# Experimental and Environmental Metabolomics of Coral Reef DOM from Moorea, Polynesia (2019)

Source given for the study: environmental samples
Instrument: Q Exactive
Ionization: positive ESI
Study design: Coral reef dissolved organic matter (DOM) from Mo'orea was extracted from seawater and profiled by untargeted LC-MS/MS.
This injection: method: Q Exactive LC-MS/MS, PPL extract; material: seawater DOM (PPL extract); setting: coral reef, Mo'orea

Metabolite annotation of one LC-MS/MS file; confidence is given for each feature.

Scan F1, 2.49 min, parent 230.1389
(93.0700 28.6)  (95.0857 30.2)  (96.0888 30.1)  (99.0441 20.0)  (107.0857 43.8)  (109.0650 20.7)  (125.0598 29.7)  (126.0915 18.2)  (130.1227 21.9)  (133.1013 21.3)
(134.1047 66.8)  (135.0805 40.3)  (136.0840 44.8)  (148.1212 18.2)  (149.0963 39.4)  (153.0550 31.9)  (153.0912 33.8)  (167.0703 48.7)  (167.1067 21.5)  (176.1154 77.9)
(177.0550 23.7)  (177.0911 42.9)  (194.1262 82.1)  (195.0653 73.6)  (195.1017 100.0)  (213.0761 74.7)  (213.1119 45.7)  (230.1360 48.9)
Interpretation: Composition C11H20NO4+; not identified further.
Peak formulas, by exact mass: m/z 213.1119 C11H17O4+ (NH3 lost); m/z 195.1017 C11H15O3+ (H2O + NH3 lost); m/z 177.0911 C11H13O2+ (2 H2O + NH3 lost); m/z 167.0703 C9H11O3+ (C2H9NO lost); m/z 153.0912 C9H13O2+ (C2H7NO2 lost); m/z 153.0550 C8H9O3+ (C3H11NO lost); m/z 125.0598 C7H9O2+ (C4H11NO2 lost); m/z 109.0650 C7H9O+ (C4H11NO3 lost); m/z 107.0857 C8H11+ (C3H9NO4 lost); m/z 99.0441 C5H7O2+ (C6H13NO2 lost); m/z 95.0857 C7H11+ (C4H9NO4 lost); m/z 93.0700 C7H9+ (C4H11NO4 lost)

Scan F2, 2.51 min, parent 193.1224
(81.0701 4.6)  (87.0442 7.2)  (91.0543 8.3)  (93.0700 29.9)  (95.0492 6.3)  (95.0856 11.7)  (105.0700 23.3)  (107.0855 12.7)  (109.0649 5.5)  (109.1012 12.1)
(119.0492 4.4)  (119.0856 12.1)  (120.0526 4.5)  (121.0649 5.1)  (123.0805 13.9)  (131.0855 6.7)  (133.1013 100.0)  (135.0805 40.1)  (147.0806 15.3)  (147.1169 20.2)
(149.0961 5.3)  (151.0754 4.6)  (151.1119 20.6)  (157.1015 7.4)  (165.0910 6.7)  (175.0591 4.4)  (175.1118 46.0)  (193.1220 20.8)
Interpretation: Composition C12H17O2+; not identified further.
Peak formulas, by exact mass: m/z 193.1220 precursor; m/z 175.1118 C12H15O+ (H2O lost); m/z 157.1015 C12H13+ (2 H2O lost); m/z 151.1119 C10H15O+ (C2H2O lost); m/z 151.0754 C9H11O2+ (C3H6 lost); m/z 147.1169 C11H15+ (CH2O2 lost); m/z 147.0806 C10H11O+ (C2H6O lost); m/z 131.0855 C10H11+ (C2H6O2 lost); m/z 121.0649 C8H9O+ (C4H8O lost); m/z 119.0856 C9H11+ (C3H6O2 lost); m/z 119.0492 C8H7O+ (C4H10O lost); m/z 109.1012 C8H13+ (C4H4O2 lost); m/z 109.0649 C7H9O+ (C5H8O lost); m/z 107.0855 C8H11+ (C4H6O2 lost); m/z 105.0700 C8H9+ (C4H8O2 lost); m/z 95.0856 C7H11+ (C5H6O2 lost); m/z 95.0492 C6H7O+ (C6H10O lost); m/z 93.0700 C7H9+ (C5H8O2 lost); m/z 91.0543 C7H7+ (C5H10O2 lost); m/z 87.0442 C4H7O2+ (C8H10 lost); m/z 81.0701 C6H9+ (C6H8O2 lost)

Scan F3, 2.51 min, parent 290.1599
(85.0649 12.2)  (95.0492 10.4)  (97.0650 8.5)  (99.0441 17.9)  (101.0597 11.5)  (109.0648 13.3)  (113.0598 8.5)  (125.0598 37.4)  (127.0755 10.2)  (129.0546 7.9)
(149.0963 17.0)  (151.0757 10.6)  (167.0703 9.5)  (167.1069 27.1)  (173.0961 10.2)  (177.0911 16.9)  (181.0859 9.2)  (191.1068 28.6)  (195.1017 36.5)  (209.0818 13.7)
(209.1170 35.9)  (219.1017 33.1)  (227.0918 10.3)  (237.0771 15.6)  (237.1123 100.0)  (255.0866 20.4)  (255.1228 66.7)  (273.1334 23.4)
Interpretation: Ion C13H24NO6+, likely [M+NH4]+ of C13H20O6; structure open.
Peak formulas, by exact mass: m/z 273.1334 C13H21O6+ (NH3 lost); m/z 255.1228 C13H19O5+ (H2O + NH3 lost); m/z 237.1123 C13H17O4+ (2 H2O + NH3 lost); m/z 227.0918 C11H15O5+ (C2H9NO lost); m/z 219.1017 C13H15O3+ (H9NO3 lost); m/z 209.1170 C12H17O3+ (CH7NO3 lost); m/z 209.0818 C11H13O4+ (C2H11NO2 lost); m/z 195.1017 C11H15O3+ (C2H9NO3 lost); m/z 191.1068 C12H15O2+ (CH9NO4 lost); m/z 181.0859 C10H13O3+ (C3H11NO3 lost); m/z 177.0911 C11H13O2+ (C2H11NO4 lost); m/z 173.0961 C12H13O+ (CH11NO5 lost); m/z 151.0757 C9H11O2+ (C4H13NO4 lost); m/z 129.0546 C6H9O3+ (C7H15NO3 lost); m/z 127.0755 C7H11O2+ (C6H13NO4 lost); m/z 125.0598 C7H9O2+ (C6H15NO4 lost); m/z 113.0598 C6H9O2+ (C7H15NO4 lost); m/z 109.0648 C7H9O+ (C6H15NO5 lost); m/z 101.0597 C5H9O2+ (C8H15NO4 lost); m/z 99.0441 C5H7O2+ (C8H17NO4 lost); m/z 97.0650 C6H9O+ (C7H15NO5 lost); m/z 95.0492 C6H7O+ (C7H17NO5 lost); m/z 85.0649 C5H9O+

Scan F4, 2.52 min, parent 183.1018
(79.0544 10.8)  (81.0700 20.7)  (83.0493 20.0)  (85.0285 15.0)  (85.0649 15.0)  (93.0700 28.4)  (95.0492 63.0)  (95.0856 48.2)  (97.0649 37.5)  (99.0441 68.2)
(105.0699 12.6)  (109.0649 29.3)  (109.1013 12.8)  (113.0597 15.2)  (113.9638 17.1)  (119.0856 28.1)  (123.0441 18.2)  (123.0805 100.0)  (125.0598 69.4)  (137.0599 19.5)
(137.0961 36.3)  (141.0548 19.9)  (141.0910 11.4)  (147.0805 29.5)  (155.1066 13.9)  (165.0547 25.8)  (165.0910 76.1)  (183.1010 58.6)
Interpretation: Composition C10H15O3+; not identified further.
Peak formulas, by exact mass: m/z 183.1010 precursor; m/z 155.1066 C9H15O2+ (CO lost); m/z 147.0805 C10H11O+ (2 H2O lost); m/z 141.0910 C8H13O2+ (C2H2O lost); m/z 141.0548 C7H9O3+ (C3H6 lost); m/z 137.0961 C9H13O+ (CH2O2 lost); m/z 137.0599 C8H9O2+ (C2H6O lost); m/z 125.0598 C7H9O2+ (C3H6O lost); m/z 123.0441 C7H7O2+ (C3H8O lost); m/z 119.0856 C9H11+ (CH2O2 + H2O lost); m/z 113.0597 C6H9O2+ (C4H6O lost); m/z 109.1013 C8H13+ (C2H2O3 lost); m/z 109.0649 C7H9O+ (C3H6O2 lost); m/z 105.0699 C8H9+ (C2H6O3 lost); m/z 99.0441 C5H7O2+ (C5H8O lost); m/z 97.0649 C6H9O+ (C4H6O2 lost); m/z 95.0856 C7H11+ (C3H4O3 lost); m/z 95.0492 C6H7O+ (C4H8O2 lost); m/z 93.0700 C7H9+ (C3H6O3 lost); m/z 85.0649 C5H9O+ (C5H6O2 lost); m/z 85.0285 C4H5O2+ (C6H10O lost); m/z 83.0493 C5H7O+ (C5H8O2 lost); m/z 81.0700 C6H9+ (C4H6O3 lost); m/z 79.0544 C6H7+ (C4H8O3 lost)

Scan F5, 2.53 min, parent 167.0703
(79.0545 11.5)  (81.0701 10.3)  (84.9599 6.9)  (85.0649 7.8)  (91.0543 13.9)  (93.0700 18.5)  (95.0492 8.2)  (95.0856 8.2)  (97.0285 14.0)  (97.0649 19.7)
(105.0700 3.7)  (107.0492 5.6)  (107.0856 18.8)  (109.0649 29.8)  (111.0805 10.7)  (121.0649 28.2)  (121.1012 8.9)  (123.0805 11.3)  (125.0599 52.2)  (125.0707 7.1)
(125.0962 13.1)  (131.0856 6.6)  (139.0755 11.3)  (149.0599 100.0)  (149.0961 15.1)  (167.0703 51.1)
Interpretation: Composition C9H11O3+; not identified further.
Peak formulas, by exact mass: m/z 167.0703 precursor; m/z 149.0599 C9H9O2+ (H2O lost); m/z 139.0755 C8H11O2+ (CO lost); m/z 125.0599 C7H9O2+ (C2H2O lost); m/z 121.0649 C8H9O+ (CH2O2 lost); m/z 111.0805 C7H11O+ (C2O2 lost); m/z 109.0649 C7H9O+ (C2H2O2 lost); m/z 107.0492 C7H7O+ (C2H4O2 lost); m/z 97.0649 C6H9O+ (C3H2O2 lost); m/z 97.0285 C5H5O2+ (C4H6O lost); m/z 95.0856 C7H11+ (C2O3 lost); m/z 95.0492 C6H7O+ (C3H4O2 lost); m/z 93.0700 C7H9+ (C2H2O3 lost); m/z 91.0543 C7H7+ (C2H4O3 lost); m/z 85.0649 C5H9O+ (C4H2O2 lost); m/z 81.0701 C6H9+ (C3H2O3 lost); m/z 79.0545 C6H7+ (C3H4O3 lost)

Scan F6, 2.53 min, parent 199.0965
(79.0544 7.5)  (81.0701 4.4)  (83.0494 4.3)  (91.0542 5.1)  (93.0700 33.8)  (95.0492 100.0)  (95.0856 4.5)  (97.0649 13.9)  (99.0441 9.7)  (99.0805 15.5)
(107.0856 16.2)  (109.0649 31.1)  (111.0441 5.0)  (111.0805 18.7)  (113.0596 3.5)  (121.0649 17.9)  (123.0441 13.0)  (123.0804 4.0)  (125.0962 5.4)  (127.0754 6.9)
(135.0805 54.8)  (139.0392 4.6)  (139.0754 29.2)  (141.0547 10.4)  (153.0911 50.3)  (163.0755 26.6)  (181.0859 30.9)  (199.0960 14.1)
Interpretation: Composition C10H15O4+; not identified further.
Peak formulas, by exact mass: m/z 199.0960 precursor; m/z 181.0859 C10H13O3+ (H2O lost); m/z 163.0755 C10H11O2+ (2 H2O lost); m/z 153.0911 C9H13O2+ (CH2O2 lost); m/z 141.0547 C7H9O3+ (C3H6O lost); m/z 139.0754 C8H11O2+ (C2H4O2 lost); m/z 139.0392 C7H7O3+ (C3H8O lost); m/z 127.0754 C7H11O2+ (C3H4O2 lost); m/z 123.0441 C7H7O2+ (C3H8O2 lost); m/z 121.0649 C8H9O+ (C2H6O3 lost); m/z 111.0805 C7H11O+ (C3H4O3 lost); m/z 111.0441 C6H7O2+ (C4H8O2 lost); m/z 109.0649 C7H9O+ (C3H6O3 lost); m/z 107.0856 C8H11+ (C2H4O4 lost); m/z 99.0805 C6H11O+ (C4H4O3 lost); m/z 99.0441 C5H7O2+ (C5H8O2 lost); m/z 97.0649 C6H9O+ (C4H6O3 lost); m/z 95.0856 C7H11+ (C3H4O4 lost); m/z 95.0492 C6H7O+ (C4H8O3 lost); m/z 93.0700 C7H9+ (C3H6O4 lost); m/z 91.0542 C7H7+ (C3H8O4 lost); m/z 83.0494 C5H7O+ (C5H8O3 lost); m/z 81.0701 C6H9+ (C4H6O4 lost); m/z 79.0544 C6H7+ (C4H8O4 lost)

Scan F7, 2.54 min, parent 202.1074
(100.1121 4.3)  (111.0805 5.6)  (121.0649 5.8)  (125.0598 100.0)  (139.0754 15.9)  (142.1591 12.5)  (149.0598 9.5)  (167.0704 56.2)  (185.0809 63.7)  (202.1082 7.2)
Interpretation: Ion C9H16NO4+, likely [M+NH4]+ of C9H12O4; structure open.
Peak formulas, by exact mass: m/z 202.1082 precursor; m/z 185.0809 C9H13O4+ (NH3 lost); m/z 167.0704 C9H11O3+ (H2O + NH3 lost); m/z 149.0598 C9H9O2+ (2 H2O + NH3 lost); m/z 139.0754 C8H11O2+ (CH5NO2 lost); m/z 125.0598 C7H9O2+ (C2H7NO2 lost); m/z 121.0649 C8H9O+ (CH7NO3 lost); m/z 111.0805 C7H11O+ (C2H5NO3 lost)
Ranked candidates for C9H12O4 [M+NH4]+: 0.04 CC1(C2CCC(=O)O2)CCC(=O)O1 (in silico); 0.04 Buergerinin G, CC12CC3OC(=O)CC3(CCO1)O2; 0.03 3-(3-acetyl-2-oxooxolan-3-yl)propanal, CC(=O)C1(CCC=O)CCOC1=O; 0.89 other

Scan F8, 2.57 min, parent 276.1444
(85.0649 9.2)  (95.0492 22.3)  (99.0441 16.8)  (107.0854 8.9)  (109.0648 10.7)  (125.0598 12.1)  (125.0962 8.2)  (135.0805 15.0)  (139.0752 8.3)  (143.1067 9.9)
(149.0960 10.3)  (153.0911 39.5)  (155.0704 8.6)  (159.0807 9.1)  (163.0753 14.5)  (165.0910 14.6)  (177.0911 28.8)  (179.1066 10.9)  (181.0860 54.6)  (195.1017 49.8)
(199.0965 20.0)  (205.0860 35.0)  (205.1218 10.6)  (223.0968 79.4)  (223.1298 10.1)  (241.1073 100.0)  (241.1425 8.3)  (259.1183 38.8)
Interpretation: Composition C12H22NO6+; not identified further.
Peak formulas, by exact mass: m/z 259.1183 C12H19O6+ (NH3 lost); m/z 241.1073 C12H17O5+ (H2O + NH3 lost); m/z 223.0968 C12H15O4+ (2 H2O + NH3 lost); m/z 205.0860 C12H13O3+ (H9NO3 lost); m/z 199.0965 C10H15O4+ (C2H7NO2 lost); m/z 195.1017 C11H15O3+ (CH7NO3 lost); m/z 181.0860 C10H13O3+ (C2H9NO3 lost); m/z 179.1066 C11H15O2+ (CH7NO4 lost); m/z 177.0911 C11H13O2+ (CH9NO4 lost); m/z 163.0753 C10H11O2+ (C2H11NO4 lost); m/z 159.0807 C11H11O+ (CH11NO5 lost); m/z 155.0704 C8H11O3+ (C4H11NO3 lost); m/z 153.0911 C9H13O2+ (C3H9NO4 lost); m/z 143.1067 C8H15O2+ (C4H7NO4 lost); m/z 139.0752 C8H11O2+ (C4H11NO4 lost); m/z 125.0598 C7H9O2+ (C5H13NO4 lost); m/z 109.0648 C7H9O+ (C5H13NO5 lost); m/z 107.0854 C8H11+ (C4H11NO6 lost); m/z 99.0441 C5H7O2+ (C7H15NO4 lost); m/z 95.0492 C6H7O+ (C6H15NO5 lost); m/z 85.0649 C5H9O+ (C7H13NO5 lost)

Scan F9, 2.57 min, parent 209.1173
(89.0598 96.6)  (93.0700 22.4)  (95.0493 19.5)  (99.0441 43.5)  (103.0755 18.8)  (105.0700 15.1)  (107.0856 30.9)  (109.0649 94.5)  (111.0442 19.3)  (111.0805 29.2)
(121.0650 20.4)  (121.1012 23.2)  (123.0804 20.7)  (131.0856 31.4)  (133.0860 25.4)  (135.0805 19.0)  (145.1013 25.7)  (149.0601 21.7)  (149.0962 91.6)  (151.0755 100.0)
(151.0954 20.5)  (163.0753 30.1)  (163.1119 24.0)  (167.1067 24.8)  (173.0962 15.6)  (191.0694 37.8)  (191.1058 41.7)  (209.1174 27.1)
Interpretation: Composition C12H17O3+; not identified further.
Peak formulas, by exact mass: m/z 209.1174 precursor; m/z 173.0962 C12H13O+ (2 H2O lost); m/z 163.1119 C11H15O+ (CH2O2 lost); m/z 163.0753 C10H11O2+ (C2H6O lost); m/z 151.0755 C9H11O2+ (C3H6O lost); m/z 149.0601 C9H9O2+ (C3H8O lost); m/z 131.0856 C10H11+ (C2H6O3 lost); m/z 121.0650 C8H9O+ (C4H8O2 lost); m/z 111.0805 C7H11O+ (C5H6O2 lost); m/z 111.0442 C6H7O2+ (C6H10O lost); m/z 109.0649 C7H9O+ (C5H8O2 lost); m/z 107.0856 C8H11+ (C4H6O3 lost); m/z 105.0700 C8H9+ (C4H8O3 lost); m/z 103.0755 C5H11O2+ (C7H6O lost); m/z 99.0441 C5H7O2+ (C7H10O lost); m/z 95.0493 C6H7O+ (C6H10O2 lost); m/z 93.0700 C7H9+ (C5H8O3 lost)

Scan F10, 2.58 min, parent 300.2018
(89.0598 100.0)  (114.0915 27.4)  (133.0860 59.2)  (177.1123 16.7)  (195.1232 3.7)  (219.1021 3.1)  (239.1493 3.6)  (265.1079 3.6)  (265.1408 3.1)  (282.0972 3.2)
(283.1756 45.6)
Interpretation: Composition C12H30NO7+; not identified further. Class: Organooxygen compounds.
Peak formulas, by exact mass: m/z 283.1756 C12H27O7+ (NH3 lost); m/z 89.0598 C4H9O2+

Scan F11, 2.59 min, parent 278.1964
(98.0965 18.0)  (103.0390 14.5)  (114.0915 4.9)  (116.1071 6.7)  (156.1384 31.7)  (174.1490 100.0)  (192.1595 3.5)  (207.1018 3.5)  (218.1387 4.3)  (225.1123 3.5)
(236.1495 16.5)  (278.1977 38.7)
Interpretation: Composition C13H28NO5+; not identified further. Class: Carboxylic acids and derivatives.
Peak formulas, by exact mass: m/z 278.1977 precursor; m/z 236.1495 C10H22NO5+ (C3H6 lost); m/z 218.1387 C10H20NO4+ (C3H8O lost); m/z 174.1490 C9H20NO2+ (C4H8O3 lost); m/z 156.1384 C9H18NO+ (C4H10O4 lost); m/z 116.1071 C6H14NO+ (C7H14O4 lost); m/z 114.0915 C6H12NO+ (C7H16O4 lost); m/z 103.0390 C4H7O3+ (C9H21NO2 lost); m/z 98.0965 C6H12N+ (C7H16O5 lost)

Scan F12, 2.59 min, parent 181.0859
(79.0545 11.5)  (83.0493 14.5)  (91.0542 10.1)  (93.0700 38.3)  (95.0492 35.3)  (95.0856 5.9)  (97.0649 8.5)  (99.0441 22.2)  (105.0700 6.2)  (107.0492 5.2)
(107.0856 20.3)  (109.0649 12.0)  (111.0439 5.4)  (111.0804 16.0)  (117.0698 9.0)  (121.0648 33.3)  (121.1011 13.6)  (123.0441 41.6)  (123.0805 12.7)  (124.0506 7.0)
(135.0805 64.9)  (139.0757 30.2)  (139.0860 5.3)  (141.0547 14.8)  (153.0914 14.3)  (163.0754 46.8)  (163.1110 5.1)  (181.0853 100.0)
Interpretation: Composition C10H13O3+; not identified further.
Peak formulas, by exact mass: m/z 181.0853 precursor; m/z 163.0754 C10H11O2+ (H2O lost); m/z 153.0914 C9H13O2+ (CO lost); m/z 141.0547 C7H9O3+ (C3H4 lost); m/z 139.0757 C8H11O2+ (C2H2O lost); m/z 123.0441 C7H7O2+ (C3H6O lost); m/z 121.0648 C8H9O+ (C2H4O2 lost); m/z 117.0698 C9H9+ (CH2O2 + H2O lost); m/z 111.0804 C7H11O+ (C3H2O2 lost); m/z 111.0439 C6H7O2+ (C4H6O lost); m/z 109.0649 C7H9O+ (C3H4O2 lost); m/z 107.0856 C8H11+ (C2H2O3 lost); m/z 107.0492 C7H7O+ (C3H6O2 lost); m/z 105.0700 C8H9+ (C2H4O3 lost); m/z 99.0441 C5H7O2+ (C5H6O lost); m/z 97.0649 C6H9O+ (C4H4O2 lost); m/z 95.0856 C7H11+ (C3H2O3 lost); m/z 95.0492 C6H7O+ (C4H6O2 lost); m/z 93.0700 C7H9+ (C3H4O3 lost); m/z 91.0542 C7H7+ (C3H6O3 lost); m/z 83.0493 C5H7O+ (C5H6O2 lost); m/z 79.0545 C6H7+ (C4H6O3 lost)

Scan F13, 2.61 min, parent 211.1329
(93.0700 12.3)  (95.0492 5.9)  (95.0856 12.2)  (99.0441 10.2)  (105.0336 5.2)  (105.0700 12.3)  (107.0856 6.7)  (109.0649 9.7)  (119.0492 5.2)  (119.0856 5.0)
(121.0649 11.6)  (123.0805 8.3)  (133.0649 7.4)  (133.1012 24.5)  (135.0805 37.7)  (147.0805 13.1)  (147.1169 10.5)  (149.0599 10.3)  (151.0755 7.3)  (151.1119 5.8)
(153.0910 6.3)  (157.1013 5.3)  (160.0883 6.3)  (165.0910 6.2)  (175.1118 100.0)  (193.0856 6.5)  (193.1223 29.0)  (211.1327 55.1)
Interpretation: Composition C12H19O3+; not identified further.
Peak formulas, by exact mass: m/z 211.1327 precursor; m/z 193.1223 C12H17O2+ (H2O lost); m/z 175.1118 C12H15O+ (2 H2O lost); m/z 157.1013 C12H13+ (3 H2O lost); m/z 153.0910 C9H13O2+ (C3H6O lost); m/z 151.1119 C10H15O+ (C2H4O2 lost); m/z 151.0755 C9H11O2+ (C3H8O lost); m/z 149.0599 C9H9O2+ (C3H10O lost); m/z 147.1169 C11H15+ (CH2O2 + H2O lost); m/z 147.0805 C10H11O+ (C2H8O2 lost); m/z 133.0649 C9H9O+ (C3H10O2 lost); m/z 121.0649 C8H9O+ (C4H10O2 lost); m/z 119.0856 C9H11+ (C3H8O3 lost); m/z 109.0649 C7H9O+ (C5H10O2 lost); m/z 107.0856 C8H11+ (C4H8O3 lost); m/z 105.0700 C8H9+ (C4H10O3 lost); m/z 105.0336 C7H5O+ (C5H14O2 lost); m/z 99.0441 C5H7O2+ (C7H12O lost); m/z 95.0856 C7H11+ (C5H8O3 lost); m/z 95.0492 C6H7O+ (C6H12O2 lost); m/z 93.0700 C7H9+ (C5H10O3 lost)

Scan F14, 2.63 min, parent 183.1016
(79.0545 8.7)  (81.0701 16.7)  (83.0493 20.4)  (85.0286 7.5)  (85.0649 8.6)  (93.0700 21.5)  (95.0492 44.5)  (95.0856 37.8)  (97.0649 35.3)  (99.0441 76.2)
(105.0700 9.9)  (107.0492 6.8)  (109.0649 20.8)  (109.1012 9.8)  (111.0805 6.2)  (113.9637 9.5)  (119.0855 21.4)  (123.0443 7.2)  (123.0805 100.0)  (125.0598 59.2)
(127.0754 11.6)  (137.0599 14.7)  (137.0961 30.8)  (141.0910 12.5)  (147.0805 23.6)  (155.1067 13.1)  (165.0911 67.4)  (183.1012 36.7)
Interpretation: Composition C10H15O3+; not identified further.
Peak formulas, by exact mass: m/z 183.1012 precursor; m/z 155.1067 C9H15O2+ (CO lost); m/z 147.0805 C10H11O+ (2 H2O lost); m/z 141.0910 C8H13O2+ (C2H2O lost); m/z 137.0961 C9H13O+ (CH2O2 lost); m/z 137.0599 C8H9O2+ (C2H6O lost); m/z 127.0754 C7H11O2+ (C3H4O lost); m/z 125.0598 C7H9O2+ (C3H6O lost); m/z 123.0443 C7H7O2+ (C3H8O lost); m/z 119.0855 C9H11+ (CH2O2 + H2O lost); m/z 111.0805 C7H11O+ (C3H4O2 lost); m/z 109.1012 C8H13+ (C2H2O3 lost); m/z 109.0649 C7H9O+ (C3H6O2 lost); m/z 107.0492 C7H7O+ (C3H8O2 lost); m/z 105.0700 C8H9+ (C2H6O3 lost); m/z 99.0441 C5H7O2+ (C5H8O lost); m/z 97.0649 C6H9O+ (C4H6O2 lost); m/z 95.0856 C7H11+ (C3H4O3 lost); m/z 95.0492 C6H7O+ (C4H8O2 lost); m/z 93.0700 C7H9+ (C3H6O3 lost); m/z 85.0649 C5H9O+ (C5H6O2 lost); m/z 85.0286 C4H5O2+ (C6H10O lost); m/z 83.0493 C5H7O+ (C5H8O2 lost); m/z 81.0701 C6H9+ (C4H6O3 lost); m/z 79.0545 C6H7+ (C4H8O3 lost)

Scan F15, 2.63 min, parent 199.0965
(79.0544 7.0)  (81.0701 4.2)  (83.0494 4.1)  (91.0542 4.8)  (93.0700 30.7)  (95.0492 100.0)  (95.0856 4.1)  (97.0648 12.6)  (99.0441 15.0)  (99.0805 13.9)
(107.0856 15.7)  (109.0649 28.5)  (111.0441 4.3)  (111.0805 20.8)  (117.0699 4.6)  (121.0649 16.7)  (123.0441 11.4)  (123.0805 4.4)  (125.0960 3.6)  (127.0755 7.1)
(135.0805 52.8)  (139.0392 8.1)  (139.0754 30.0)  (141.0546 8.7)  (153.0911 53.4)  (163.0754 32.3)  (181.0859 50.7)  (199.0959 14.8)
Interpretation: Composition C10H15O4+; not identified further.
Peak formulas, by exact mass: m/z 199.0959 precursor; m/z 181.0859 C10H13O3+ (H2O lost); m/z 163.0754 C10H11O2+ (2 H2O lost); m/z 153.0911 C9H13O2+ (CH2O2 lost); m/z 141.0546 C7H9O3+ (C3H6O lost); m/z 139.0754 C8H11O2+ (C2H4O2 lost); m/z 139.0392 C7H7O3+ (C3H8O lost); m/z 127.0755 C7H11O2+ (C3H4O2 lost); m/z 123.0441 C7H7O2+ (C3H8O2 lost); m/z 121.0649 C8H9O+ (C2H6O3 lost); m/z 117.0699 C9H9+ (CH6O4 lost); m/z 111.0805 C7H11O+ (C3H4O3 lost); m/z 111.0441 C6H7O2+ (C4H8O2 lost); m/z 109.0649 C7H9O+ (C3H6O3 lost); m/z 107.0856 C8H11+ (C2H4O4 lost); m/z 99.0805 C6H11O+ (C4H4O3 lost); m/z 99.0441 C5H7O2+ (C5H8O2 lost); m/z 97.0648 C6H9O+ (C4H6O3 lost); m/z 95.0856 C7H11+ (C3H4O4 lost); m/z 95.0492 C6H7O+ (C4H8O3 lost); m/z 93.0700 C7H9+ (C3H6O4 lost); m/z 91.0542 C7H7+ (C3H8O4 lost); m/z 83.0494 C5H7O+ (C5H8O3 lost); m/z 81.0701 C6H9+ (C4H6O4 lost); m/z 79.0544 C6H7+ (C4H8O4 lost)

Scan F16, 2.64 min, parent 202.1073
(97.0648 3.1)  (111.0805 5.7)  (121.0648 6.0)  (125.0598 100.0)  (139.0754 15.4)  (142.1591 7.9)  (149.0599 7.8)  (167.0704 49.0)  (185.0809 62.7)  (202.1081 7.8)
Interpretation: Ion C9H16NO4+, likely [M+NH4]+ of C9H12O4; structure open.
Peak formulas, by exact mass: m/z 202.1081 precursor; m/z 185.0809 C9H13O4+ (NH3 lost); m/z 167.0704 C9H11O3+ (H2O + NH3 lost); m/z 149.0599 C9H9O2+ (2 H2O + NH3 lost); m/z 139.0754 C8H11O2+ (CH5NO2 lost); m/z 125.0598 C7H9O2+ (C2H7NO2 lost); m/z 121.0648 C8H9O+ (CH7NO3 lost); m/z 111.0805 C7H11O+ (C2H5NO3 lost)
Ranked candidates for C9H12O4 [M+NH4]+: 0.04 CC1(C2CCC(=O)O2)CCC(=O)O1 (in silico); 0.04 Buergerinin G, CC12CC3OC(=O)CC3(CCO1)O2; 0.03 3-(3-acetyl-2-oxooxolan-3-yl)propanal, CC(=O)C1(CCC=O)CCOC1=O; 0.89 other

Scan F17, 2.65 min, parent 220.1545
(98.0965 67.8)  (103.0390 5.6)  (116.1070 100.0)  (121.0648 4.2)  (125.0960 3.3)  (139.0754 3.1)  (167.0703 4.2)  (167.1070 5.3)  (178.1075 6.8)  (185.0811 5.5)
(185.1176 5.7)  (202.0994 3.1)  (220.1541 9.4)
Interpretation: Composition C10H22NO4+; not identified further.
Peak formulas, by exact mass: m/z 220.1541 precursor; m/z 185.1176 C10H17O3+ (H2O + NH3 lost); m/z 178.1075 C7H16NO4+ (C3H6 lost); m/z 121.0648 C8H9O+ (C2H13NO3 lost); m/z 116.1070 C6H14NO+ (C4H8O3 lost); m/z 103.0390 C4H7O3+ (C6H15NO lost); m/z 98.0965 C6H12N+ (C4H10O4 lost)

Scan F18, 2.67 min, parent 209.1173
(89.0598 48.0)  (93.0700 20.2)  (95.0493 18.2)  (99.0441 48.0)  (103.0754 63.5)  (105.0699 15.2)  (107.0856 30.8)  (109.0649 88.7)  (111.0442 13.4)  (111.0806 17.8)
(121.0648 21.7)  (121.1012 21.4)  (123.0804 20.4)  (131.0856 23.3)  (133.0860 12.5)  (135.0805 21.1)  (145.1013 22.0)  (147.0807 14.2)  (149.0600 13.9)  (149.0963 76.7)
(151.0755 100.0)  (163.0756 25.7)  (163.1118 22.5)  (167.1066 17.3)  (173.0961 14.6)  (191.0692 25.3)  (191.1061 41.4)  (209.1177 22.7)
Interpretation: Composition C12H17O3+; not identified further.
Peak formulas, by exact mass: m/z 209.1177 precursor; m/z 191.1061 C12H15O2+ (H2O lost); m/z 173.0961 C12H13O+ (2 H2O lost); m/z 163.1118 C11H15O+ (CH2O2 lost); m/z 163.0756 C10H11O2+ (C2H6O lost); m/z 151.0755 C9H11O2+ (C3H6O lost); m/z 149.0600 C9H9O2+ (C3H8O lost); m/z 147.0807 C10H11O+ (C2H6O2 lost); m/z 131.0856 C10H11+ (C2H6O3 lost); m/z 121.0648 C8H9O+ (C4H8O2 lost); m/z 111.0806 C7H11O+ (C5H6O2 lost); m/z 111.0442 C6H7O2+ (C6H10O lost); m/z 109.0649 C7H9O+ (C5H8O2 lost); m/z 107.0856 C8H11+ (C4H6O3 lost); m/z 105.0699 C8H9+ (C4H8O3 lost); m/z 103.0754 C5H11O2+ (C7H6O lost); m/z 99.0441 C5H7O2+ (C7H10O lost); m/z 95.0493 C6H7O+ (C6H10O2 lost); m/z 93.0700 C7H9+ (C5H8O3 lost)

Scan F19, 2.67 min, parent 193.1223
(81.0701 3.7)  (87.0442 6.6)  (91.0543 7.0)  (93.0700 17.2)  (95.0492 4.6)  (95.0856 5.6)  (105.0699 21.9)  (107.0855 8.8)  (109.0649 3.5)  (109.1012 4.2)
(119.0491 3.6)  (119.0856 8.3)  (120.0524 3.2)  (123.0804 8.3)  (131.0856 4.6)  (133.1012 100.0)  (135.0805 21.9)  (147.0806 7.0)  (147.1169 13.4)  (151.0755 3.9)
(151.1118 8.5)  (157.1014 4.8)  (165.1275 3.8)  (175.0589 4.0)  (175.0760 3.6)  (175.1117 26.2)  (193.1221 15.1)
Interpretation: Composition C12H17O2+; not identified further.
Peak formulas, by exact mass: m/z 193.1221 precursor; m/z 175.1117 C12H15O+ (H2O lost); m/z 157.1014 C12H13+ (2 H2O lost); m/z 151.1118 C10H15O+ (C2H2O lost); m/z 147.1169 C11H15+ (CH2O2 lost); m/z 147.0806 C10H11O+ (C2H6O lost); m/z 131.0856 C10H11+ (C2H6O2 lost); m/z 119.0856 C9H11+ (C3H6O2 lost); m/z 109.1012 C8H13+ (C4H4O2 lost); m/z 107.0855 C8H11+ (C4H6O2 lost); m/z 105.0699 C8H9+ (C4H8O2 lost); m/z 95.0856 C7H11+ (C5H6O2 lost); m/z 95.0492 C6H7O+ (C6H10O lost); m/z 93.0700 C7H9+ (C5H8O2 lost); m/z 91.0543 C7H7+ (C5H10O2 lost); m/z 87.0442 C4H7O2+ (C8H10 lost)

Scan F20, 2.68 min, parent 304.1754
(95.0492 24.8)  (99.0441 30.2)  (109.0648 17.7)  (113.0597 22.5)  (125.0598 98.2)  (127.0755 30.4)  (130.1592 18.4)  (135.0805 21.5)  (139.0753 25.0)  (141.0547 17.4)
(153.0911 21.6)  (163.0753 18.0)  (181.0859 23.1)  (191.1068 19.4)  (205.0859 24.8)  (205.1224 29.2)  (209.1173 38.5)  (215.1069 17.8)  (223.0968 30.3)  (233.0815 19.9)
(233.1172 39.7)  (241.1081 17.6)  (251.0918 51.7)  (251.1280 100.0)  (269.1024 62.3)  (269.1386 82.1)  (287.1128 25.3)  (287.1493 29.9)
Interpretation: Ion C14H26NO6+, likely [M+NH4]+ of C14H22O6; structure open.
Peak formulas, by exact mass: m/z 287.1493 C14H23O6+ (NH3 lost); m/z 269.1386 C14H21O5+ (H2O + NH3 lost); m/z 251.1280 C14H19O4+ (2 H2O + NH3 lost); m/z 241.1081 C12H17O5+ (C2H9NO lost); m/z 233.1172 C14H17O3+ (H9NO3 lost); m/z 223.0968 C12H15O4+ (C2H11NO2 lost); m/z 215.1069 C14H15O2+ (H11NO4 lost); m/z 209.1173 C12H17O3+ (C2H9NO3 lost); m/z 205.1224 C13H17O2+ (CH9NO4 lost); m/z 205.0859 C12H13O3+ (C2H13NO3 lost); m/z 191.1068 C12H15O2+ (C2H11NO4 lost); m/z 163.0753 C10H11O2+ (C4H15NO4 lost); m/z 153.0911 C9H13O2+ (C5H13NO4 lost); m/z 141.0547 C7H9O3+ (C7H17NO3 lost); m/z 139.0753 C8H11O2+ (C6H15NO4 lost); m/z 127.0755 C7H11O2+ (C7H15NO4 lost); m/z 125.0598 C7H9O2+ (C7H17NO4 lost); m/z 113.0597 C6H9O2+ (C8H17NO4 lost); m/z 109.0648 C7H9O+ (C7H17NO5 lost); m/z 99.0441 C5H7O2+; m/z 95.0492 C6H7O+

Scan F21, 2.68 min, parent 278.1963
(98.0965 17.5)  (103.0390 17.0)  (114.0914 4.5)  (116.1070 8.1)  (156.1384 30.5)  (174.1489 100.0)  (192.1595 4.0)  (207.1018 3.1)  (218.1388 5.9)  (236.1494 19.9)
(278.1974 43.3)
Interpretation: Composition C13H28NO5+; not identified further. Class: Carboxylic acids and derivatives.
Peak formulas, by exact mass: m/z 278.1974 precursor; m/z 236.1494 C10H22NO5+ (C3H6 lost); m/z 218.1388 C10H20NO4+ (C3H8O lost); m/z 192.1595 C9H22NO3+ (C4H6O2 lost); m/z 174.1489 C9H20NO2+ (C4H8O3 lost); m/z 156.1384 C9H18NO+ (C4H10O4 lost); m/z 116.1070 C6H14NO+ (C7H14O4 lost); m/z 114.0914 C6H12NO+ (C7H16O4 lost); m/z 103.0390 C4H7O3+ (C9H21NO2 lost); m/z 98.0965 C6H12N+ (C7H16O5 lost)

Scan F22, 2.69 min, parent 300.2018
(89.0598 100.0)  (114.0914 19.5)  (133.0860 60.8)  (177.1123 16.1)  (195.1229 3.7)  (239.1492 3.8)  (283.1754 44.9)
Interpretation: [M+NH4]+ of C12H26O7: Hexaethylene glycol, OCCOCCOCCOCCOCCOCCO. Class: Organooxygen compounds.
Peak formulas, by exact mass: m/z 283.1754 C12H27O7+ (NH3 lost); m/z 89.0598 C4H9O2+ (piece *CCOCCO)
Ranked candidates for C12H26O7 [M+NH4]+: 0.94 Hexaethylene glycol, OCCOCCOCCOCCOCCOCCO; 0.06 other
